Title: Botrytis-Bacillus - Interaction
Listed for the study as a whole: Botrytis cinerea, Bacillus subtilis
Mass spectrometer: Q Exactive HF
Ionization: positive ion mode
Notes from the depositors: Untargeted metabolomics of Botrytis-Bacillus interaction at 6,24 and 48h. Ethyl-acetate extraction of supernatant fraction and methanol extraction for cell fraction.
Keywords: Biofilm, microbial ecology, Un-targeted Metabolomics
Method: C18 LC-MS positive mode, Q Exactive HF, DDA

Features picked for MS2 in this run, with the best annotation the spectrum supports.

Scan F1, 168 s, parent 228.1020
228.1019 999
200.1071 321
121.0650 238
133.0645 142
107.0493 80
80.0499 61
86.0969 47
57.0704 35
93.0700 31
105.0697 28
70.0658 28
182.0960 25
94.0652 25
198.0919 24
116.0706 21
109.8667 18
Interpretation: The ion is C14H14NO2+.
Assigned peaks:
  57.0704 C4H9+ loss of C10H5NO2
  70.0658 C4H8N+ loss of C10H6O2
  80.0499 C5H6N+ loss of C9H8O2
  93.0700 C7H9+ loss of C7H5NO2
  94.0652 C6H8N+ loss of C8H6O2
  105.0697 C8H9+ loss of C6H5NO2
  107.0493 C7H7O+ loss of C7H7NO
  121.0650 C8H9O+ loss of C6H5NO
  133.0645 C9H9O+ loss of C5H5NO
  182.0960 C13H12N+ loss of CH2O2
  198.0919 C13H12NO+ loss of CH2O
  200.1071 C13H14NO+ loss of CO
  228.1019 precursor
Chance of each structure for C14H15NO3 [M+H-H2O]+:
  O=Cc1ccc(CO)n1CCc1ccc(O)cc1 (0.19)
  Ilanepyrrolal, O=Cc1ccc(COCCc2ccc(O)cc2)[nH]1 (0.03)
  none of these (0.78)

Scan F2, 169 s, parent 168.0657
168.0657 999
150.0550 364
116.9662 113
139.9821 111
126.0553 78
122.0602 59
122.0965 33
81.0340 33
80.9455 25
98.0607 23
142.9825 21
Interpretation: Likely formula C8H9NO3 ([M+H]+, ion C8H10NO3+).
Assigned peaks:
  81.0340 C5H5O+ loss of C3H5NO2
  98.0607 C5H8NO+ loss of C3H2O2
  122.0602 C7H8NO+ loss of CH2O2
  126.0553 C6H8NO2+ loss of C2H2O
  150.0550 C8H8NO2+ loss of H2O
  168.0657 precursor
Chance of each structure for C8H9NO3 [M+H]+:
  Pyridoxal, Cc1ncc(CO)c(C=O)c1O (0.18)
  none of these (0.82)

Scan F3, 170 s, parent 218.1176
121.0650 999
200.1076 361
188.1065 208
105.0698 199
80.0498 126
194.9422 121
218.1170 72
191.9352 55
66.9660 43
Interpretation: Likely formula C13H15NO2 ([M+H]+, ion C13H16NO2+).
Assigned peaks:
  80.0498 C5H6N+ loss of C8H10O2
  105.0698 C8H9+ loss of C5H7NO2
  121.0650 C8H9O+ loss of C5H7NO
  188.1065 C12H14NO+ loss of CH2O
  200.1076 C13H14NO+ loss of H2O
  218.1170 precursor
Chance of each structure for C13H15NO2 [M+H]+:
  OCc1cccn1CCc1ccc(O)cc1 (in silico) (0.14)
  [4-[[3-(hydroxymethyl)pyrrol-1-yl]methyl]phenyl]methanol, OCc1ccc(Cn2ccc(CO)c2)cc1 (0.05)
  none of these (0.81)

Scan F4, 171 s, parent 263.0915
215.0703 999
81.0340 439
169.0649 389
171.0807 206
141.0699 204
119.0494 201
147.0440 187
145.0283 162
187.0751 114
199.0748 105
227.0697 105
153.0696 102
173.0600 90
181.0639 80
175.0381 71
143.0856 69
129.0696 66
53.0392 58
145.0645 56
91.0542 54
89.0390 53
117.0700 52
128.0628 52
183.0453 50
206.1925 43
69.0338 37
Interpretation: Likely formula C14H14O5 ([M+H]+, ion C14H15O5+).
Assigned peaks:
  53.0392 C4H5+
  81.0340 C5H5O+ loss of C9H10O4
  89.0390 C7H5+ loss of C7H10O5
  91.0542 C7H7+ loss of C7H8O5
  117.0700 C9H9+ loss of C5H6O5
  119.0494 C8H7O+ loss of C6H8O4
  129.0696 C10H9+ loss of C4H6O5
  141.0699 C11H9+ loss of C3H6O5
  143.0856 C11H11+ loss of C3H4O5
  145.0283 C9H5O2+ loss of C5H10O3
  145.0645 C10H9O+ loss of C4H6O4
  147.0440 C9H7O2+ loss of C5H8O3
  153.0696 C12H9+ loss of C2H6O5
  169.0649 C12H9O+ loss of C2H6O4
  171.0807 C12H11O+ loss of C2H4O4
  173.0600 C11H9O2+ loss of C3H6O3
  183.0453 C12H7O2+ loss of C2H8O3
  187.0751 C12H11O2+ loss of C2H4O3
  215.0703 C13H11O3+ loss of CH4O2

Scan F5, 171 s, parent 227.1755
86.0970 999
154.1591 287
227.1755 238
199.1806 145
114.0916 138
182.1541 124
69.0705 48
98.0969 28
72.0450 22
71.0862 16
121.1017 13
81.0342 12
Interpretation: The ion is C12H23N2O2+.
Assigned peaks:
  69.0705 C5H9+ loss of C7H14N2O2
  86.0970 C5H12N+ loss of C7H11NO2
  114.0916 C6H12NO+ loss of C6H11NO
  154.1591 C10H20N+ loss of C2H3NO2
  182.1541 C11H20NO+ loss of CH3NO
  199.1806 C11H23N2O+ loss of CO
  227.1755 precursor

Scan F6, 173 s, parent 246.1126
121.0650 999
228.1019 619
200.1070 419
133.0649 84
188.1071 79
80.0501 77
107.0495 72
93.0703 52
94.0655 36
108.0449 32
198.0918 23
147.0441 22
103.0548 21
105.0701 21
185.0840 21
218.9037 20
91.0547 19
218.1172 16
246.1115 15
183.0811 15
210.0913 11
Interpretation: The ion is C14H16NO3+.
Assigned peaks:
  80.0501 C5H6N+ loss of C9H10O3
  93.0703 C7H9+ loss of C7H7NO3
  107.0495 C7H7O+ loss of C7H9NO2
  121.0650 C8H9O+ loss of C6H7NO2
  133.0649 C9H9O+ loss of C5H7NO2
  188.1071 C12H14NO+ loss of C2H2O2
  200.1070 C13H14NO+ loss of CH2O2
  228.1019 C14H14NO2+ loss of H2O
  246.1115 precursor

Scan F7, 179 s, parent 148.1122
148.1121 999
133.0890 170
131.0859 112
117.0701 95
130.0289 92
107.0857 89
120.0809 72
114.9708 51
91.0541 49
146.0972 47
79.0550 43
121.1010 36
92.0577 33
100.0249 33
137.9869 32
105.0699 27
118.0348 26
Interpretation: The ion is C10H14N+.
Assigned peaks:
  79.0550 C6H7+ loss of C4H7N
  91.0541 C7H7+ loss of C3H7N
  105.0699 C8H9+ loss of C2H5N
  107.0857 C8H11+ loss of C2H3N
  117.0701 C9H9+ loss of CH5N
  120.0809 C8H10N+ loss of C2H4
  121.1010 C9H13+ loss of HCN
  131.0859 C10H11+ loss of NH3
  133.0890 C9H11N+•
  148.1121 precursor

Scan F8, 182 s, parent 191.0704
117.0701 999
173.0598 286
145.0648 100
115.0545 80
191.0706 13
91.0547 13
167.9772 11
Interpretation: The ion is C11H11O3+.
Assigned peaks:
  115.0545 C9H7+ loss of C2H4O3
  117.0701 C9H9+ loss of C2H2O3
  145.0648 C10H9O+ loss of CH2O2
  173.0598 C11H9O2+ loss of H2O
  191.0706 precursor
